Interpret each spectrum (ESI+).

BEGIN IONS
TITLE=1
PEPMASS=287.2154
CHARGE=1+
55.054 9 C4H7+
56.050 7 C3H6N+
57.070 5 C4H9+
61.011 10 C2H5S+
67.054 9 C5H7+
81.070 10 C6H9+
83.086 6 C6H11+
93.070 5 C7H9+
95.085 12 C7H11+
107.086 5 C8H11+
109.101 4 C8H13+
210.185 68 C13H24NO+ (loss of C2H7NS)
270.188 20 C15H28NOS+ (loss of NH3)
287.215 100 C15H31N2OS+ (precursor)
END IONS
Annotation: The ion is C15H31N2OS+. Retention time: 4.8 min.

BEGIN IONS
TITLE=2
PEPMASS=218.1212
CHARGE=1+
55.055 30 C4H7+
58.995 30 C2H3S+
76.022 21 C2H6NS+
86.990 26 C3H3OS+
87.026 55 C4H7S+
95.086 62 C7H11+
105.000 20 C3H5O2S+
114.128 90 C7H16N+
128.951 30
172.116 33 C9H18NS+ (loss of CH2O2)
176.972 51
194.982 26
201.094 100 C10H17O2S+ (loss of NH3)
218.121 80 C10H20NO2S+ (precursor)
END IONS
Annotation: Likely formula C10H19NO2S ([M+H]+, ion C10H20NO2S+). Likely class: Carboxylic acids and derivatives. Retention time: 4.8 min.
Candidates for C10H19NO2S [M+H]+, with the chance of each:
- 2-hexyl-1,3-thiazolidine-4-carboxylic acid, CCCCCCC1NC(C(=O)O)CS1, p=0.38
- other, p=0.62

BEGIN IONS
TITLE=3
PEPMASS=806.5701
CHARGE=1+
60.081 11 C3H10N+
70.065 7 C4H8N+
71.073 4
86.096 48 C5H12N+
98.984 4 H4O4P+
117.068 3
124.999 22 C2H6O4P+
184.073 100 C5H15NO4P+
626.290 5
655.018 4
700.279 5
806.571 18 C46H81NO8P+ (precursor)
END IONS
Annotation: [M+H]+ of PC 38:6, C46H80NO8P (rule-based lipid annotation). Sum composition; the individual chains are not resolved. Retention time: 4.9 min.

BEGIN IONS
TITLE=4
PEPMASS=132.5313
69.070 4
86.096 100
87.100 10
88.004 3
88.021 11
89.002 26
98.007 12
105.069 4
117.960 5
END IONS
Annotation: No confident match or formula. Retention time: 4.9 min.

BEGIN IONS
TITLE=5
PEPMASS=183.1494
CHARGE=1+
56.942 6
57.070 19 C4H9+
72.081 100 C4H10N+
72.937 6
81.070 6 C6H9+
85.065 4 C5H9O+ (loss of C5H10N2)
95.086 6 C7H11+ (loss of C3H8N2O)
97.969 7
100.076 9 C5H10NO+ (loss of C5H9N)
113.964 31
131.974 4
141.958 5
156.138 7 C9H18NO+ (loss of HCN)
159.969 5
END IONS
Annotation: Likely formula C10H18N2O ([M+H]+, ion C10H19N2O+). Retention time: 5.0 min.

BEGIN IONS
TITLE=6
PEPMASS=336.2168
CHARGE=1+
60.081 8 C3H10N+
81.070 5 C6H9+
85.028 100 C4H5O2+
105.070 8 C8H9+
119.085 5 C9H11+
147.117 15 C11H15+
165.091 22 C10H13O2+
218.201 4
336.216 74 C19H30NO4+ (precursor)
END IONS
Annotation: The ion is C19H30NO4+. Likely class: Fatty Acyls. Retention time: 5.1 min.

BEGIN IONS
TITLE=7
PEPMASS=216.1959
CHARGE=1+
55.054 52 C4H7+
57.070 23 C4H9+
69.070 48 C5H9+
81.070 46 C6H9+
83.085 74 C6H11+
93.070 22 C7H9+
95.086 32 C7H11+
97.065 22 C6H9O+
97.101 46 C7H13+
107.085 40 C8H11+
121.101 34 C9H13+ (loss of C3H13NO2)
163.148 100 C12H19+ (loss of 2 H2O + NH3)
181.158 52 C12H21O+ (loss of H2O + NH3)
198.184 28 C12H24NO+ (loss of H2O)
END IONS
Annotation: The ion is C12H26NO2+. Likely class: Fatty Acyls. Retention time: 5.2 min.

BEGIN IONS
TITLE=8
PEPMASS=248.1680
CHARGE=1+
61.011 29 C2H5S+
69.070 48 C5H9+
81.070 12 C6H9+
83.085 10 C6H11+
93.070 17 C7H9+
95.085 13 C7H11+
97.065 20 C6H9O+
107.085 18 C8H11+
109.101 8 C8H13+
111.117 8 C8H15+
135.117 52 C10H15+
153.127 64 C10H17O+ (loss of C2H9NOS)
171.138 16 C10H19O2+ (loss of C2H7NS)
231.141 100 C12H23O2S+ (loss of NH3)
END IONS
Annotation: The ion is C12H26NO2S+. Retention time: 5.2 min.

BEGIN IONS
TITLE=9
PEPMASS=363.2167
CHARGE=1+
97.065 11 C6H9O+
105.070 10 C8H9+
107.085 7 C8H11+
109.065 7 C7H9O+
119.085 8 C9H11+
121.065 26 C8H9O+
123.080 18 C8H11O+
133.065 6 C9H9O+
145.101 8 C11H13+
147.080 6 C10H11O+
159.116 8 C12H15+
309.185 8 C21H25O2+ (loss of 3 H2O)
345.206 10 C21H29O4+ (loss of H2O)
363.216 100 C21H31O5+ (precursor)
END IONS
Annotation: Likely formula C21H30O5 ([M+H]+, ion C21H31O5+). Likely class: Steroids and steroid derivatives. Retention time: 5.2 min.
Candidates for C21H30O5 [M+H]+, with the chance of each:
- Hydrocortisone, CC12CCC(=O)C=C1CCC1C2C(O)CC2(C)C1CCC2(O)C(=O)CO, p=0.13
- 6-Hydroxycorticosterone, CC12CCC(=O)C=C1C(O)CC1C2C(O)CC2(C)C(C(=O)CO)CCC12, p=0.07
- CC12CCC(=O)C=C1CCC1C2C(O)CC2(C=O)C(C(O)CO)CCC12, p=0.06
- CC12CCC(=O)C=C1CCC1C2C(O)CC2(C)C(C(=O)C(O)O)CCC12, p=0.05
- other, p=0.69

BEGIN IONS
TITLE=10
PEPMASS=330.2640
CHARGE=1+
55.054 7 C4H7+
56.050 12 C3H6N+
67.054 11 C5H7+
69.070 11 C5H9+
79.054 11 C6H7+
81.070 14 C6H9+
82.065 14 C5H8N+
93.070 10 C7H9+
95.085 12 C7H11+
107.086 10 C8H11+
276.232 22 C18H30NO+ (loss of 3 H2O)
294.242 100 C18H32NO2+ (loss of 2 H2O)
312.252 55 C18H34NO3+ (loss of H2O)
330.263 23 C18H36NO4+ (precursor)
END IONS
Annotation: The ion is C18H36NO4+. Retention time: 5.4 min.

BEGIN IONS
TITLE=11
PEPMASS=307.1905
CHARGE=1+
81.070 3
95.085 7 C7H11+
123.080 7 C8H11O+
151.075 100 C9H11O2+
177.091 4
191.106 19 C12H15O2+
203.107 3
271.168 12 C18H23O2+ (loss of 2 H2O)
289.179 15 C18H25O3+ (loss of H2O)
END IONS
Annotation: The ion is C18H27O4+. Retention time: 5.4 min.

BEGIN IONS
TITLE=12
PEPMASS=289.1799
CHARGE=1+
93.070 8 C7H9+
95.085 9 C7H11+
135.080 7 C9H11O+
151.075 77 C9H11O2+
163.075 9 C10H11O2+
177.091 24 C11H13O2+
189.090 9 C12H13O2+
191.106 100 C12H15O2+ (loss of C6H10O)
203.106 14 C13H15O2+ (loss of C5H10O)
215.106 13 C14H15O2+ (loss of C4H10O)
226.180 38
244.191 9
271.169 34 C18H23O2+ (loss of H2O)
289.180 27 C18H25O3+ (precursor)
END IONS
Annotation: The ion is C18H25O3+. Retention time: 5.4 min.
Candidates, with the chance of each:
- 5'-Carboxy-gamma-chromanol, Cc1c(O)cc2c(c1C)OC(C)(CCCC(C)C(=O)O)CC2 as [M+H-H2O]+, p=0.08
- 8-(2,5-dimethoxyphenyl)-2,6-dimethylocta-2,6-dienal, COc1ccc(OC)c(CC=C(C)CCC=C(C)C=O)c1 as [M+H]+, p=0.06
- other, p=0.86

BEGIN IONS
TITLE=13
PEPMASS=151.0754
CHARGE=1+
67.054 21 C5H7+ (loss of C4H4O2)
79.054 9 C6H7+ (loss of C3H4O2)
81.070 17 C6H9+ (loss of C3H2O2)
89.060 33
91.054 6 C7H7+ (loss of C2H4O2)
93.070 6 C7H9+ (loss of C2H2O2)
95.085 45 C7H11+ (loss of C2O2)
105.070 34 C8H9+ (loss of CH2O2)
107.049 7 C7H7O+ (loss of C2H4O)
107.086 7 C8H11+ (loss of CO2)
109.065 13 C7H9O+ (loss of C2H2O)
123.080 59 C8H11O+ (loss of CO)
133.101 11
151.075 100 C9H11O2+ (precursor)
END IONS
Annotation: The ion is C9H11O2+. Retention time: 5.4 min.

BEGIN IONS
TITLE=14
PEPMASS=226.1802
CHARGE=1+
55.055 30 C4H7+
57.070 14 C4H9+
67.054 22 C5H7+
69.070 20 C5H9+
81.070 36 C6H9+
83.085 39 C6H11+
93.070 19 C7H9+
95.085 30 C7H11+
97.101 21 C7H13+
107.085 21 C8H11+
121.101 15 C9H13+
163.148 28 C12H19+ (loss of CH5NO2)
180.174 68 C12H22N+ (loss of CH2O2)
226.180 100 C13H24NO2+ (precursor)
END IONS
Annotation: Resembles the [M+H-H2O]+ spectrum of FA 13:1;O2 (m/z 227.1642); the precursor differs by +HN -O. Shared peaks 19, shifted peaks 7. Ion formula C13H24NO2+. Most simply O replaced by NH (such as acid to amide), position undetermined. Treat the relationship as a lead only. Retention time: 5.4 min.

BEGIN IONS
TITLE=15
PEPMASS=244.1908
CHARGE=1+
55.054 10 C4H7+
67.054 7 C5H7+
69.070 8 C5H9+
81.070 12 C6H9+
83.085 12 C6H11+
93.070 6 C7H9+
95.086 10 C7H11+
97.101 9 C7H13+
107.085 10 C8H11+
121.101 7 C9H13+
163.148 12 C12H19+ (loss of CH7NO3)
180.174 25 C12H22N+ (loss of CH2O2 + H2O)
208.169 5 C13H22NO+ (loss of 2 H2O)
226.180 100 C13H24NO2+ (loss of H2O)
END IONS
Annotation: Likely formula C13H25NO3 ([M+H]+, ion C13H26NO3+). Likely class: Fatty Acyls. Retention time: 5.4 min.
Candidates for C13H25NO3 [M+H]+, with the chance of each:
- 13-amino-13-oxotridecanoic acid, NC(=O)CCCCCCCCCCCC(=O)O (in silico), p=0.21
- other, p=0.79

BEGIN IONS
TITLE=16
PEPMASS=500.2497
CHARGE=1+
85.028 5 C4H5O2+
95.013 4
113.023 4 C5H5O3+
123.080 4 C8H11O+
141.018 10 C6H5O4+
151.075 100 C9H11O2+
175.075 11 C11H11O2+
177.091 5 C11H13O2+
191.106 29 C12H15O2+
203.107 4 C13H15O2+
271.169 7 C18H23O2+
289.180 18 C18H25O3+
307.190 51 C18H27O4+
500.248 25 C24H38NO10+ (precursor)
END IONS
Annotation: Likely formula C24H34O10 ([M+NH4]+, ion C24H38NO10+). Retention time: 5.4 min.

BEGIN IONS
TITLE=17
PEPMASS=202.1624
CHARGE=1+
55.054 10 C4H7+
61.011 7 C2H5S+
67.054 16 C5H7+
69.070 11 C5H9+
81.070 25 C6H9+
83.085 3
87.026 31 C4H7S+
101.042 10 C5H9S+
123.117 4
142.159 12 C9H20N+ (loss of C2H4S)
185.136 100 C11H21S+ (loss of NH3)
202.162 11 C11H24NS+ (precursor)
END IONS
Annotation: Likely formula C11H23NS ([M+H]+, ion C11H24NS+). Retention time: 5.5 min.
Candidates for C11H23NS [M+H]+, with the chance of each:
- 2-octyl-1,3-thiazolidine, CCCCCCCCC1NCCS1, p=0.25
- other, p=0.75

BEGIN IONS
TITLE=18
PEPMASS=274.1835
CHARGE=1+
55.054 24 C4H7+
69.070 64 C5H9+
81.070 39 C6H9+
85.010 17 C4H5S+
95.085 49 C7H11+
119.085 16 C9H11+
127.021 17 C6H7OS+
137.132 18 C10H17+
145.032 26 C6H9O2S+
161.132 22 C12H17+
169.104 59 C10H17S+
211.114 27 C12H19OS+ (loss of C2H9NO)
229.125 70 C12H21O2S+ (loss of C2H7N)
257.156 100 C14H25O2S+ (loss of NH3)
END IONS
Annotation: The ion is C14H28NO2S+. Retention time: 5.5 min.

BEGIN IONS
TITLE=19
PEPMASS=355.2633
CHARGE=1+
81.070 16 C6H9+
93.070 11 C7H9+
95.085 15 C7H11+
105.070 18 C8H9+
107.085 11 C8H11+
119.086 10 C9H11+
131.085 9 C10H11+
133.101 12 C10H13+
145.101 11 C11H13+
147.117 11 C11H15+
159.117 30 C12H15+
161.132 8 C12H17+
173.132 8 C13H17+
355.263 100 C24H35O2+ (precursor)
END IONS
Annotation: The ion is C24H35O2+. Likely class: Steroids and steroid derivatives. Possibly formed in the source. Retention time: 5.7 min.

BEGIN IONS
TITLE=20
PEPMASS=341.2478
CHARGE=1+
81.070 15 C6H9+
93.070 10 C7H9+
105.070 11 C8H9+
107.085 12 C8H11+
119.086 10 C9H11+
121.100 8 C9H13+
131.085 7 C10H11+
133.101 10 C10H13+
159.117 10 C12H15+
171.117 13 C13H15+
185.133 8 C14H17+
213.164 7 C16H21+
323.237 10 C23H31O+ (loss of H2O)
341.247 100 C23H33O2+ (precursor)
END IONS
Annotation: The ion is C23H33O2+. Retention time: 5.8 min.

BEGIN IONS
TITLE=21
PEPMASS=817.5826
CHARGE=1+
81.070 18 C6H9+
93.070 10 C7H9+
95.085 12 C7H11+
105.070 19 C8H9+
131.086 13 C10H11+
133.101 14 C10H13+
135.117 13 C10H15+
145.101 11 C11H13+
147.117 17 C11H15+
159.117 39 C12H15+
161.133 14 C12H17+
355.262 36 C24H35O2+
373.273 49 C24H37O3+
391.284 100 C24H39O4+
END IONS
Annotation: The ion is C48H81O10+. Likely class: Steroids and steroid derivatives. Retention time: 5.8 min.

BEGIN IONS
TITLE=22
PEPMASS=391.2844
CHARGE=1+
81.070 26 C6H9+
93.070 15 C7H9+
95.085 23 C7H11+
105.070 35 C8H9+
107.085 17 C8H11+
119.085 13 C9H11+
131.085 16 C10H11+
133.101 27 C10H13+
145.101 19 C11H13+
147.117 13 C11H15+
159.117 47 C12H15+
355.263 60 C24H35O2+ (loss of 2 H2O)
373.273 100 C24H37O3+ (loss of H2O)
391.284 88 C24H39O4+ (precursor)
END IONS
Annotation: The ion is C24H39O4+. Likely class: Steroids and steroid derivatives. Retention time: 5.8 min.

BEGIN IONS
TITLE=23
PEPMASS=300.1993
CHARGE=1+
55.055 14 C4H7+
67.054 26 C5H7+
69.070 24 C5H9+
79.054 55 C6H7+
81.070 42 C6H9+
91.054 16 C7H7+
93.070 76 C7H9+
95.085 24 C7H11+
107.085 46 C8H11+
109.101 14 C8H13+
121.101 34 C9H13+
163.148 96 C12H19+
283.172 100 C16H27O2S+ (loss of NH3)
300.200 19 C16H30NO2S+ (precursor)
END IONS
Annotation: The ion is C16H30NO2S+. Retention time: 5.9 min.

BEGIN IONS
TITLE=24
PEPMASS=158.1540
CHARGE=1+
56.050 7 C3H6N+
57.070 20 C4H9+
69.070 4 C5H9+ (loss of C4H11NO)
70.065 2 C4H8N+ (loss of C5H12O)
86.096 8 C5H12N+ (loss of C4H8O)
95.085 8 C7H11+ (loss of C2H9NO)
102.055 4
102.091 50 C5H12NO+ (loss of C4H8)
112.112 18 C7H14N+ (loss of C2H6O)
130.122 2
158.154 100 C9H20NO+ (precursor)
END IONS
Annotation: The ion is C9H20NO+. Possibly formed in the source. Retention time: 6.0 min.

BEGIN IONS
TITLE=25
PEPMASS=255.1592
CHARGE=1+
57.070 22 C4H9+
69.070 12 C5H9+
83.085 8 C6H11+
93.070 9 C7H9+
95.086 11 C7H11+
107.085 10 C8H11+
109.101 26 C8H13+
111.080 10 C7H11O+
135.081 10 C9H11O+
139.075 9 C8H11O2+
149.132 11 C11H17+
151.148 10 C11H19+
195.138 100 C12H19O2+ (loss of C2H4O2)
237.148 33 C14H21O3+ (loss of H2O)
END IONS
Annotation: The ion is C14H23O4+. Retention time: 6.0 min.

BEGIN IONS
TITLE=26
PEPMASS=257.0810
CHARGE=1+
79.054 2 C6H7+ from *c1ccccc1
103.054 16 C8H7+
107.049 3 C7H7O+
131.049 39 C9H7O+
153.018 65 C7H5O4+
173.059 3 C11H9O2+ (loss of C4H4O2)
257.080 100 C15H13O4+ (precursor)
END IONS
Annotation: Neutral formula C15H12O4 ([M+H]+); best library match Pinocembrin, SMILES O=C1CC(c2ccccc2)Oc2cc(O)cc(O)c21. Class: Phenylpropanoids and polyketides / Flavonoids. Retention time: 6.0 min.

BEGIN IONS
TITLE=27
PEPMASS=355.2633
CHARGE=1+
79.054 8 C6H7+
81.070 12 C6H9+
93.070 10 C7H9+
95.085 9 C7H11+
105.070 15 C8H9+
107.085 13 C8H11+
119.085 15 C9H11+
131.085 8 C10H11+
133.101 10 C10H13+
145.101 13 C11H13+
147.117 10 C11H15+
159.117 10 C12H15+
161.132 8 C12H17+
355.262 100 C24H35O2+ (precursor)
END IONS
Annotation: The ion is C24H35O2+. Likely class: Steroids and steroid derivatives. Retention time: 6.1 min.

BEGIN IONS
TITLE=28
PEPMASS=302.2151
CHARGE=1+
55.054 22 C4H7+
67.054 39 C5H7+
69.070 30 C5H9+
81.070 75 C6H9+
83.085 20 C6H11+
93.070 19 C7H9+
95.086 81 C7H11+
109.101 53 C8H13+
133.101 26 C10H13+
165.164 100 C12H21+
189.164 69 C14H21+
207.174 56 C14H23O+ (loss of C2H9NOS)
285.188 77 C16H29O2S+ (loss of NH3)
302.216 19 C16H32NO2S+ (precursor)
END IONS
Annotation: Ion formula probably C16H32NO2S+. Retention time: 6.2 min.

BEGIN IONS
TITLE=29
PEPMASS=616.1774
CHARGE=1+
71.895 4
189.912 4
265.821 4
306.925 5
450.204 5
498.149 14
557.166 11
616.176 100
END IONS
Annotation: Not annotated. Retention time: 6.2 min.

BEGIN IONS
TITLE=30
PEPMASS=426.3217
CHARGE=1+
81.070 15 C6H9+
95.085 11 C7H11+
105.069 13 C8H9+
107.085 11 C8H11+
119.086 11 C9H11+
131.086 10 C10H11+
145.101 10 C11H13+
159.117 10 C12H15+
185.133 9 C14H17+
213.164 10 C16H21+
355.263 84 C24H35O2+ (loss of H9NO3)
373.273 100 C24H37O3+ (loss of 2 H2O + NH3)
391.283 14 C24H39O4+ (loss of H2O + NH3)
426.321 39 C24H44NO5+ (precursor)
END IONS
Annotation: Tentative: cholic acid (C24H40O5, [M+NH4]+), C1C2C(C(O)CC3CC(O)CCC32C)C2CCC(C(C)CCC(=O)O)C2(C)C1O, or a close isomer. Compound class: Lipids and lipid-like molecules > Steroids and steroid derivatives. Retention time: 6.2 min.

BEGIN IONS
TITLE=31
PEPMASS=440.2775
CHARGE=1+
57.070 3
60.081 16 C3H10N+
71.073 5
85.101 3
86.096 44 C5H12N+
104.107 100 C5H14NO+
125.000 17 C2H6O4P+
184.073 85 C5H15NO4P+
257.211 4
257.864 3
353.777 3
354.328 4
422.267 6 C20H41NO6P+ (loss of H2O)
440.277 92 C20H43NO7P+ (precursor)
END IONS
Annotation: Lipid: LPC 12:0 (C20H42NO7P, [M+H]+). Retention time: 6.3 min.

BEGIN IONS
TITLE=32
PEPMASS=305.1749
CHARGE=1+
81.070 9 C6H9+
93.070 11 C7H9+
95.086 11 C7H11+
123.081 12 C8H11O+
135.080 9 C9H11O+
151.075 100 C9H11O2+
175.075 10 C11H11O2+
177.091 38 C11H13O2+
189.091 40 C12H13O2+
191.107 27 C12H15O2+
259.168 15 C17H23O2+ (loss of CH2O2)
269.154 15 C18H21O2+ (loss of 2 H2O)
287.163 45 C18H23O3+ (loss of H2O)
305.174 35 C18H25O4+ (precursor)
END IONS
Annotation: The ion is C18H25O4+. Likely class: Benzopyrans. Retention time: 6.3 min.

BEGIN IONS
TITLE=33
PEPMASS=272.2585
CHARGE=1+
55.055 9 C4H7+
56.050 11 C3H6N+
57.070 6 C4H9+
67.054 7 C5H7+
69.070 8 C5H9+
81.070 8 C6H9+
82.065 4 C5H8N+
83.085 8 C6H11+
93.070 5 C7H9+
95.086 8 C7H11+
97.101 5 C7H13+
224.237 13 C15H30N+ (loss of CH4O2)
236.237 9 C16H30N+ (loss of 2 H2O)
254.247 100 C16H32NO+ (loss of H2O)
END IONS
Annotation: Level 3: related to SPB 17:1;O2, with -CH2 (-14.0157 Da). 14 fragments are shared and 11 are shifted. Ion C16H34NO2+, neutral C16H33NO2. Suggests one CH2 fewer (demethylated form or lower homolog). The link is tentative. Retention time: 6.3 min.

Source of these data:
Species: Mus musculus
Instrument: Q Exactive
Study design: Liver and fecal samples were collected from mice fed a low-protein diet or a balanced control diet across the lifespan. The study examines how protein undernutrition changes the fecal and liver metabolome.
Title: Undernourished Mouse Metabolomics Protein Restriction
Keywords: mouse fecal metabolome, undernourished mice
